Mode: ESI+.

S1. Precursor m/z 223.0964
mz 59.0494 abund 18 = C3H7O+; mz 87.0441 abund 3; mz 89.0597 abund 28 = C4H9O2+; mz 103.0754 abund 10 = C5H11O2+; mz 147.1015 abund 7; mz 149.0234 abund 100 = C8H5O3+ (C4H10O lost); mz 177.0547 abund 37 = C10H9O3+ (C2H6O lost); mz 177.0912 abund 5 = C11H13O2+ (CH2O2 lost); mz 205.0860 abund 4 = C12H13O3+ (H2O lost); mz 205.0974 abund 10; mz 223.0953 abund 15 = C12H15O4+ (precursor)
What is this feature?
Likely formula C12H14O4 ([M+H]+, ion C12H15O4+). Eluted at 8.6 min.
Ranked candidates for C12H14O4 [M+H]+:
- Diethyl phthalate, CCOC(=O)c1ccccc1C(=O)OCC: 18%
- other: 82%

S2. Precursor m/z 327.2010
mz 89.0597 abund 100 = C4H9O2+; mz 98.9842 abund 10; mz 107.0702 abund 4 = C4H11O3+; mz 133.0860 abund 79 = C6H13O3+; mz 174.9921 abund 3; mz 177.1122 abund 24 = C8H17O4+; mz 217.0865 abund 3; mz 221.1385 abund 3; mz 239.1490 abund 4 = C10H23O6+ (C4H8O2 lost); mz 263.0910 abund 4; mz 281.1010 abund 3; mz 283.1754 abund 3; mz 309.0941 abund 3; mz 327.2018 abund 28 = C14H31O8+ (precursor)
Annotation?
Ion formula C14H31O8+; adduct and structure open. Eluted at 8.6 min.

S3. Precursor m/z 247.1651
mz 74.0601 abund 30 = C3H8NO+; mz 84.0446 abund 5 = C4H6NO+; mz 86.0965 abund 27 = C5H12N+; mz 115.0390 abund 7 = C5H7O3+; mz 143.0707 abund 4 = C7H11O3+; mz 146.1176 abund 100 = C7H16NO2+; mz 159.0803 abund 3; mz 169.1336 abund 4; mz 173.0958 abund 3; mz 187.1441 abund 27 = C9H19N2O2+ (C2H4O2 lost); mz 201.0913 abund 6; mz 215.1388 abund 5 = C10H19N2O3+ (CH4O lost); mz 229.0856 abund 4; mz 229.0973 abund 4; mz 229.1337 abund 11; mz 229.1544 abund 9 = C11H21N2O3+ (H2O lost); mz 247.1654 abund 28 = C11H23N2O4+ (precursor)
What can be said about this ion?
Ion formula C11H23N2O4+; adduct and structure open. Class: Carboxylic acids and derivatives. Eluted at 8.6 min.

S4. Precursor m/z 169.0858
mz 67.0544 abund 9 = C5H7+; mz 71.0492 abund 7 = C4H7O+ (C5H6O2 lost); mz 81.0699 abund 36 = C6H9+ (C3H4O3 lost); mz 93.0699 abund 20 = C7H9+ (C2H4O3 lost); mz 95.0492 abund 10 = C6H7O+ (C3H6O2 lost); mz 95.0855 abund 24 = C7H11+ (C2H2O3 lost); mz 99.0441 abund 9 = C5H7O2+ (C4H6O lost); mz 105.0699 abund 9 = C8H9+ (CH2O2 + H2O lost); mz 107.0856 abund 81 = C8H11+ (CH2O3 lost); mz 109.0649 abund 69 = C7H9O+ (C2H4O2 lost); mz 109.1012 abund 32; mz 111.0441 abund 15 = C6H7O2+ (C3H6O lost); mz 111.0804 abund 6 = C7H11O+ (C2H2O2 lost); mz 123.0805 abund 44 = C8H11O+ (CH2O2 lost); mz 123.1168 abund 42; mz 127.0754 abund 69 = C7H11O2+ (C2H2O lost); mz 133.1012 abund 18; mz 141.0547 abund 7 = C7H9O3+ (C2H4 lost); mz 141.0911 abund 23 = C8H13O2+ (CO lost); mz 151.0754 abund 40 = C9H11O2+ (H2O lost); mz 151.1118 abund 48; mz 169.0859 abund 100 = C9H13O3+ (precursor)
What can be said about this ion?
Ion formula C9H13O3+; adduct and structure open. Possibly formed in the source. Eluted at 8.6 min.

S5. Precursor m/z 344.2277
mz 89.0598 abund 100 = C4H9O2+ from *CCOCCO; mz 133.0860 abund 94 = C6H13O3+ from *CCOCCOCCO; mz 177.1122 abund 28 = C8H17O4+ from *CCOCCOCCOCCO; mz 215.8764 abund 4; mz 215.8886 abund 3; mz 221.1386 abund 6; mz 239.1494 abund 6 = C10H23O6+ from *OCCOCCOCCOCCOCCO; mz 283.1750 abund 6 = C12H27O7+ from *OCCOCCOCCOCCOCCOCCO; mz 327.2015 abund 90 = C14H31O8+ (NH3 lost)
Identity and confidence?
C14H30O8, seen as [M+NH4]+; assigned to heptaethylene glycol, OCCOCCOCCOCCOCCOCCOCCO. Class: Organooxygen compounds. Eluted at 8.6 min.
Ranked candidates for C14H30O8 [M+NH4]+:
- heptaethylene glycol, OCCOCCOCCOCCOCCOCCOCCO: 95%
- other: 5%

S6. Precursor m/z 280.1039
mz 113.0234 abund 5 = C5H5O3+; mz 136.0619 abund 20 = C5H6N5+; mz 149.0235 abund 3 = C8H5O3+; mz 150.0267 abund 2; mz 188.0568 abund 52 = C8H6N5O+ (C3H8O3 lost); mz 206.0675 abund 10 = C8H8N5O2+ (C3H6O2 lost); mz 216.0522 abund 2; mz 220.0831 abund 32 = C9H10N5O2+ (C2H4O2 lost); mz 248.0782 abund 9 = C10H10N5O3+ (CH4O lost); mz 262.1073 abund 2; mz 280.1041 abund 100 = C11H14N5O4+ (precursor)
What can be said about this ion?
Likely formula C11H13N5O4 ([M+H]+, ion C11H14N5O4+). Class: Carboxylic acids and derivatives. Eluted at 8.6 min.
Ranked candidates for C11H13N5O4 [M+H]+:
- COC(=O)CC(Nc1ncnc2nc[nH]c12)C(=O)OC (in silico): 17%
- other: 83%

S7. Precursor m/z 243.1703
mz 70.0652 abund 7 = C4H8N+; mz 86.0965 abund 18 = C5H12N+; mz 130.0864 abund 100 = C6H12NO2+; mz 183.1212 abund 4; mz 243.1703 abund 18 = C12H23N2O3+ (precursor)
Annotation?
Likely formula C12H22N2O3 ([M+H]+, ion C12H23N2O3+). Class: Carboxylic acids and derivatives. Eluted at 8.7 min.
Ranked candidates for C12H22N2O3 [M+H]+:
- CCC(C)C(N)C(=O)N1CCCC1C(=O)OC (in silico): 13%
- other: 87%

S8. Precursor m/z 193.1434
mz 57.0338 abund 5 = C3H5O+; mz 59.0494 abund 100 = C3H7O+; mz 93.0700 abund 3; mz 105.0700 abund 4; mz 109.0649 abund 4; mz 109.1012 abund 4; mz 117.0910 abund 12 = C6H13O2+ (C3H8O2 lost); mz 119.0856 abund 5; mz 131.0493 abund 3; mz 133.0286 abund 3; mz 133.0649 abund 6; mz 133.1013 abund 5; mz 137.0598 abund 7; mz 147.0806 abund 7; mz 147.1167 abund 4; mz 165.0548 abund 5; mz 165.0910 abund 5; mz 175.0759 abund 5; mz 175.0869 abund 4
What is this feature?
Likely formula C9H20O4 ([M+H]+, ion C9H21O4+). Class: Organooxygen compounds. Eluted at 8.7 min.
Ranked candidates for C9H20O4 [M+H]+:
- 2-[2-(2-hydroxypropoxy)propoxy]propan-1-ol, CC(O)COC(C)COC(C)CO: 21%
- 3-[3-(3-hydroxypropoxy)propoxy]propan-1-ol, OCCCOCCCOCCCO: 7%
- other: 72%

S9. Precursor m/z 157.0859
mz 55.0546 abund 37 = C4H7+; mz 57.0338 abund 12 = C3H5O+; mz 67.0544 abund 9 = C5H7+ (C3H6O3 lost); mz 69.0700 abund 98 = C5H9+ (C3H4O3 lost); mz 71.0492 abund 8 = C4H7O+ (C4H6O2 lost); mz 79.0543 abund 21 = C6H7+ (C2H6O3 lost); mz 81.0699 abund 28 = C6H9+ (C2H4O3 lost); mz 83.0492 abund 19 = C5H7O+ (C3H6O2 lost); mz 83.0856 abund 23 = C6H11+ (C2H2O3 lost); mz 93.0700 abund 59 = C7H9+ (CH2O2 + H2O lost); mz 95.0856 abund 27 = C7H11+ (CH2O3 lost); mz 97.0649 abund 85 = C6H9O+ (C2H4O2 lost); mz 97.1013 abund 45; mz 111.0441 abund 10 = C6H7O2+ (C2H6O lost); mz 111.0805 abund 71 = C7H11O+ (CH2O2 lost); mz 111.1169 abund 34; mz 121.0649 abund 15 = C8H9O+ (2 H2O lost); mz 121.1012 abund 45; mz 125.0233 abund 9; mz 139.0755 abund 100 = C8H11O2+ (H2O lost); mz 139.1118 abund 66; mz 157.0860 abund 33 = C8H13O3+ (precursor)
Identity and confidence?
Ion formula C8H13O3+; adduct and structure open. Eluted at 8.7 min.

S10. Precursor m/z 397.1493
mz 215.1068 abund 30 = C14H15O2+; mz 231.1020 abund 32 = C14H15O3+; mz 243.1019 abund 42 = C15H15O3+; mz 259.0971 abund 38 = C15H15O4+; mz 273.1122 abund 34 = C16H17O4+; mz 287.0910 abund 56 = C16H15O5+; mz 287.1278 abund 36 = C17H19O4+; mz 289.1069 abund 32 = C16H17O5+; mz 291.0861 abund 31 = C15H15O6+; mz 305.1017 abund 44 = C16H17O6+ (C3H8O3 lost); mz 315.0864 abund 47 = C17H15O6+ (C2H10O3 lost); mz 315.1219 abund 50; mz 319.0814 abund 36 = C16H15O7+ (C3H10O2 lost); mz 333.0970 abund 100 = C17H17O7+ (C2H8O2 lost); mz 333.1306 abund 44; mz 343.1177 abund 39 = C19H19O6+ (3 H2O lost); mz 351.1064 abund 76; mz 361.0898 abund 55; mz 361.1259 abund 62; mz 365.1341 abund 37; mz 379.1005 abund 99; mz 379.1505 abund 63
Best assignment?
Likely formula C19H24O9 ([M+H]+, ion C19H25O9+). Eluted at 8.8 min.

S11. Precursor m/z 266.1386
mz 86.0962 abund 3; mz 178.0857 abund 4; mz 184.0755 abund 4 = C12H10NO+ (C2H10O3 lost); mz 192.1015 abund 3; mz 202.0857 abund 5 = C12H12NO2+ (C2H8O2 lost); mz 206.0810 abund 7 = C11H12NO3+ (C3H8O lost); mz 206.1170 abund 3; mz 220.0965 abund 8 = C12H14NO3+ (C2H6O lost); mz 220.1326 abund 3; mz 230.1178 abund 11 = C14H16NO2+ (2 H2O lost); mz 234.0759 abund 6; mz 234.1121 abund 7 = C13H16NO3+ (CH4O lost); mz 248.0544 abund 5; mz 248.0915 abund 19; mz 248.1282 abund 100 = C14H18NO3+ (H2O lost); mz 266.1380 abund 77 = C14H20NO4+ (precursor)
Which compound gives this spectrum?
Ion formula C14H20NO4+; adduct and structure open. Eluted at 8.8 min.

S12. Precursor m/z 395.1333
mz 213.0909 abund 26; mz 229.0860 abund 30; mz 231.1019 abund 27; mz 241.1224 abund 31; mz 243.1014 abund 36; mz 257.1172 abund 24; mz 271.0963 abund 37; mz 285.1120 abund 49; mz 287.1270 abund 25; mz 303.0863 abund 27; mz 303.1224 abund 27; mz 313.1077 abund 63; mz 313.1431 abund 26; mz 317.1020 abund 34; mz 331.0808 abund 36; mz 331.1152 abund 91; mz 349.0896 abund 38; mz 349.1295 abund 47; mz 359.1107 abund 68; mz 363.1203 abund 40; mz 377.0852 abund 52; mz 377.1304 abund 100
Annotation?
Not annotated. Eluted at 8.8 min.

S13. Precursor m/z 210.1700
mz 57.0338 abund 8 = C3H5O+; mz 59.0494 abund 100 = C3H7O+; mz 117.0911 abund 66 = C6H13O2+ (C3H11NO2 lost); mz 135.1017 abund 3; mz 136.0760 abund 3; mz 150.0549 abund 5; mz 150.0914 abund 4; mz 164.0706 abund 5; mz 164.1071 abund 5; mz 166.0500 abund 4; mz 168.0657 abund 3; mz 168.1021 abund 4; mz 175.1329 abund 4 = C9H19O3+ (H2O + NH3 lost); mz 178.0500 abund 5; mz 178.0865 abund 9; mz 182.0812 abund 4; mz 182.1176 abund 4; mz 192.0657 abund 11; mz 192.1021 abund 15; mz 192.1382 abund 9; mz 193.0862 abund 3; mz 193.1436 abund 36 = C9H21O4+ (NH3 lost)
What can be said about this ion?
Likely formula C9H20O4 ([M+NH4]+, ion C9H24NO4+). Class: Organooxygen compounds. Eluted at 8.9 min.

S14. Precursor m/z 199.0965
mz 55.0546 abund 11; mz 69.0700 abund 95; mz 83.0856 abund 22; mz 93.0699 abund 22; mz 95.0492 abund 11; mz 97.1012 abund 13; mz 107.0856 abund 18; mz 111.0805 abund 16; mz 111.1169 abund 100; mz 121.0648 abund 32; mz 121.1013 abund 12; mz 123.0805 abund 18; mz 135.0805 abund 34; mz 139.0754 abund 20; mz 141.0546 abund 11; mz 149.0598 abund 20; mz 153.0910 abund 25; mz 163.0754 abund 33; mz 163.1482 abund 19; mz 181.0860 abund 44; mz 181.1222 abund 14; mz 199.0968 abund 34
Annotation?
No annotation. Eluted at 8.9 min.

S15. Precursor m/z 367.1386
mz 189.0912 abund 35 = C12H13O2+; mz 215.1066 abund 46 = C14H15O2+; mz 217.0861 abund 52 = C13H13O3+; mz 231.1016 abund 38 = C14H15O3+; mz 243.1016 abund 42 = C15H15O3+; mz 245.0813 abund 42 = C14H13O4+; mz 259.0963 abund 53 = C15H15O4+; mz 261.1124 abund 33 = C15H17O4+; mz 263.0906 abund 35 = C14H15O5+; mz 271.1732 abund 31; mz 277.1057 abund 48; mz 287.0906 abund 58 = C16H15O5+ (C2H8O3 lost); mz 287.1275 abund 33 = C17H19O4+ (CH4O4 lost); mz 291.0843 abund 35; mz 305.1014 abund 100 = C16H17O6+ (C2H6O2 lost); mz 305.1378 abund 33 = C17H21O5+ (CH2O3 lost); mz 315.1228 abund 36; mz 323.1124 abund 46 = C16H19O7+ (C2H4O lost); mz 333.0966 abund 85 = C17H17O7+ (CH6O lost); mz 333.1309 abund 56; mz 351.1044 abund 97; mz 352.1390 abund 30
Which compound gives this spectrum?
Likely formula C18H22O8 ([M+H]+, ion C18H23O8+). Eluted at 8.9 min.

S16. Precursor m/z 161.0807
mz 59.0494 abund 4; mz 69.0700 abund 51 = C5H9+ (C2H4O4 lost); mz 73.0648 abund 9 = C4H9O+ (C3H4O3 lost); mz 79.0542 abund 6 = C6H7+ (CH6O4 lost); mz 87.0441 abund 14 = C4H7O2+ (C3H6O2 lost); mz 97.0648 abund 27 = C6H9O+ (CH2O2 + H2O lost); mz 101.0598 abund 24 = C5H9O2+ (C2H4O2 lost); mz 105.0699 abund 8; mz 115.0754 abund 17 = C6H11O2+ (CH2O2 lost); mz 117.0699 abund 5; mz 119.0856 abund 5; mz 125.0597 abund 6 = C7H9O2+ (2 H2O lost); mz 129.0547 abund 14 = C6H9O3+ (CH4O lost); mz 133.0648 abund 24; mz 133.1013 abund 7; mz 143.0704 abund 100 = C7H11O3+ (H2O lost); mz 161.0807 abund 18 = C7H13O4+ (precursor)
What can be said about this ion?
Likely formula C7H12O4 ([M+H]+, ion C7H13O4+). Eluted at 9.0 min.

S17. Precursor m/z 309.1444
mz 84.0445 abund 9 = C4H6NO+; mz 120.0809 abund 37 = C8H10N+; mz 124.0761 abund 6 = C7H10NO+; mz 138.0915 abund 9 = C8H12NO+; mz 144.0655 abund 7 = C6H10NO3+; mz 166.0864 abund 36 = C9H12NO2+; mz 189.0914 abund 8 = C12H13O2+; mz 203.1070 abund 7 = C13H15O2+; mz 216.8581 abund 7; mz 217.0865 abund 9 = C13H13O3+ (C2H8N2O2 lost); mz 245.0812 abund 10 = C14H13O4+ (CH8N2O lost); mz 245.1170 abund 8; mz 246.1124 abund 7 = C14H16NO3+ (CH5NO2 lost); mz 259.1444 abund 30; mz 263.0919 abund 12 = C14H15O5+ (CH6N2 lost); mz 273.1100 abund 7; mz 277.1186 abund 13 = C14H17N2O4+ (CH4O lost); mz 291.0848 abund 6; mz 291.0985 abund 13; mz 291.1366 abund 21; mz 292.1178 abund 13 = C15H18NO5+ (NH3 lost); mz 309.1454 abund 100 = C15H21N2O5+ (precursor)
Identity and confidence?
Likely formula C15H20N2O5 ([M+H]+, ion C15H21N2O5+). Class: Carboxylic acids and derivatives. Eluted at 9.0 min.
Ranked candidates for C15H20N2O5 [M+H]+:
- COC(=O)C(N)CCC(=O)NC(Cc1ccccc1)C(=O)O (in silico): 8%
- NC(CCCC(=O)NC(Cc1ccccc1)C(=O)O)C(=O)O (in silico): 6%
- other: 86%

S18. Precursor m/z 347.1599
mz 217.2494 abund 4; mz 241.0974 abund 9 = C14H13N2O2+; mz 242.1048 abund 3; mz 287.1392 abund 3; mz 301.1073 abund 3; mz 315.1339 abund 100 = C17H19N2O4+ (CH4O lost); mz 329.1131 abund 4; mz 347.1604 abund 69 = C18H23N2O5+ (precursor)
What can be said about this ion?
Ion formula C18H23N2O5+; adduct and structure open. Eluted at 9.0 min.

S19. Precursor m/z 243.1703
mz 70.0652 abund 8 = C4H8N+; mz 86.0965 abund 18 = C5H12N+; mz 130.0864 abund 100 = C6H12NO2+; mz 243.1702 abund 19 = C12H23N2O3+ (precursor)
What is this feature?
Likely formula C12H22N2O3 ([M+H]+, ion C12H23N2O3+). Class: Carboxylic acids and derivatives. Eluted at 9.0 min.

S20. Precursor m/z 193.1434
mz 57.0338 abund 6 = C3H5O+; mz 59.0494 abund 100 = C3H7O+; mz 117.0547 abund 5; mz 117.0911 abund 14 = C6H13O2+ (C3H8O2 lost); mz 147.0806 abund 4
What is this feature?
Likely formula C9H20O4 ([M+H]+, ion C9H21O4+). Class: Organooxygen compounds. Eluted at 9.0 min.
Ranked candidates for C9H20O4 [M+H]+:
- 2-[2-(2-hydroxypropoxy)propoxy]propan-1-ol, CC(O)COC(C)COC(C)CO: 21%
- 3-[3-(3-hydroxypropoxy)propoxy]propan-1-ol, OCCCOCCCOCCCO: 7%
- other: 72%

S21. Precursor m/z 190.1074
mz 85.0648 abund 6 = C5H9O+; mz 109.0649 abund 7 = C7H9O+ (CH7NO3 lost); mz 113.0598 abund 5 = C6H9O2+ (C2H7NO2 lost); mz 127.0754 abund 37 = C7H11O2+ (CH5NO2 lost); mz 137.0597 abund 5 = C8H9O2+ (2 H2O + NH3 lost); mz 155.0703 abund 100 = C8H11O3+ (H2O + NH3 lost); mz 162.0550 abund 11; mz 173.0809 abund 37 = C8H13O4+ (NH3 lost)
What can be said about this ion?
Ion formula C8H16NO4+; adduct and structure open. Eluted at 9.1 min.

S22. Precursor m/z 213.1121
mz 69.0700 abund 18 = C5H9+; mz 83.0855 abund 14 = C6H11+; mz 93.0700 abund 12 = C7H9+; mz 107.0855 abund 29 = C8H11+; mz 109.0649 abund 14 = C7H9O+; mz 111.0805 abund 20 = C7H11O+; mz 125.0597 abund 12 = C7H9O2+ (C4H8O2 lost); mz 135.0442 abund 14 = C8H7O2+ (C3H10O2 lost); mz 135.0806 abund 14 = C9H11O+ (C2H6O3 lost); mz 139.0754 abund 17 = C8H11O2+ (C3H6O2 lost); mz 149.0961 abund 20 = C10H13O+ (CH2O2 + H2O lost); mz 153.0546 abund 100 = C8H9O3+ (C3H8O lost); mz 153.0911 abund 23 = C9H13O2+ (C2H4O2 lost); mz 167.0703 abund 28 = C9H11O3+ (C2H6O lost); mz 167.1069 abund 16 = C10H15O2+ (CH2O2 lost); mz 171.0653 abund 12 = C8H11O4+ (C3H6 lost); mz 177.0911 abund 43 = C11H13O2+ (2 H2O lost); mz 181.0497 abund 29; mz 195.0660 abund 22; mz 195.1016 abund 42 = C11H15O3+ (H2O lost); mz 195.1379 abund 15; mz 213.1120 abund 38 = C11H17O4+ (precursor)
Annotation?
Ion formula C11H17O4+; adduct and structure open. Eluted at 9.1 min.

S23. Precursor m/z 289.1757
mz 84.0445 abund 5 = C4H6NO+; mz 86.0964 abund 26 = C5H12N+; mz 116.0706 abund 14 = C5H10NO2+; mz 144.0656 abund 22 = C6H10NO3+; mz 158.0809 abund 7 = C7H12NO3+; mz 159.0653 abund 4 = C7H11O4+; mz 176.0918 abund 100 = C7H14NO4+; mz 257.1496 abund 4; mz 271.1080 abund 17; mz 289.1765 abund 14 = C13H25N2O5+ (precursor)
Annotation?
Likely formula C13H24N2O5 ([M+H]+, ion C13H25N2O5+). Class: Carboxylic acids and derivatives. Eluted at 9.1 min.

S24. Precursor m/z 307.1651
mz 88.0758 abund 4 = C4H10NO+; mz 133.1009 abund 3 = C10H13+; mz 159.0804 abund 5 = C11H11O+; mz 173.0961 abund 4 = C12H13O+; mz 187.0751 abund 3 = C12H11O2+; mz 201.0906 abund 3 = C13H13O2+; mz 215.1062 abund 4 = C14H15O2+ (C2H8N2O2 lost); mz 229.1331 abund 4 = C14H17N2O+ (C2H6O3 lost); mz 243.1008 abund 4 = C15H15O3+ (CH8N2O lost); mz 243.1347 abund 3 = C11H19N2O4+ (C5H4 lost); mz 247.1076 abund 4 = C13H15N2O3+ (C3H8O lost); mz 261.0751 abund 4; mz 261.1098 abund 6; mz 261.1259 abund 6; mz 261.1600 abund 3 = C15H21N2O2+ (CH2O2 lost); mz 262.1082 abund 4 = C14H16NO4+ (C2H7N lost); mz 275.1023 abund 5; mz 275.1385 abund 13 = C15H19N2O3+ (CH4O lost); mz 289.1206 abund 10; mz 289.1550 abund 28 = C16H21N2O3+ (H2O lost); mz 290.1014 abund 3; mz 307.1649 abund 100 = C16H23N2O4+ (precursor)
Annotation?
Ion formula C16H23N2O4+; adduct and structure open. Eluted at 9.1 min.

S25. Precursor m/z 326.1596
mz 140.0703 abund 6 = C7H10NO2+; mz 147.0802 abund 6 = C10H11O+; mz 175.1117 abund 20 = C12H15O+; mz 179.1066 abund 7 = C11H15O2+; mz 203.1068 abund 29 = C13H15O2+; mz 207.1375 abund 8 = C13H19O2+; mz 235.1321 abund 6 = C14H19O3+ (C2H5NO3 lost); mz 248.0914 abund 6 = C13H14NO4+ (C3H10O2 lost); mz 248.1269 abund 5; mz 255.0793 abund 5; mz 262.1054 abund 9; mz 262.1429 abund 5; mz 266.1013 abund 9; mz 276.0866 abund 8; mz 280.1181 abund 11 = C14H18NO5+ (C2H6O lost); mz 280.1540 abund 18 = C15H22NO4+ (CH2O2 lost); mz 290.1021 abund 6; mz 294.0962 abund 10; mz 308.0763 abund 8; mz 308.1120 abund 28; mz 308.1483 abund 16; mz 326.1590 abund 100 = C16H24NO6+ (precursor)
What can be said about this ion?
Likely formula C16H23NO6 ([M+H]+, ion C16H24NO6+). Class: Carboxylic acids and derivatives. Eluted at 9.2 min.

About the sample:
Source given for the study: environmental samples
Preparation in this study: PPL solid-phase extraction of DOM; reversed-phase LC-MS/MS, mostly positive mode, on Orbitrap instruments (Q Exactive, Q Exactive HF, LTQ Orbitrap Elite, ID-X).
Sample: material: algae extract 5% in marine DOM; extract: PPL solid-phase extraction; method: laboratory 24
Dataset: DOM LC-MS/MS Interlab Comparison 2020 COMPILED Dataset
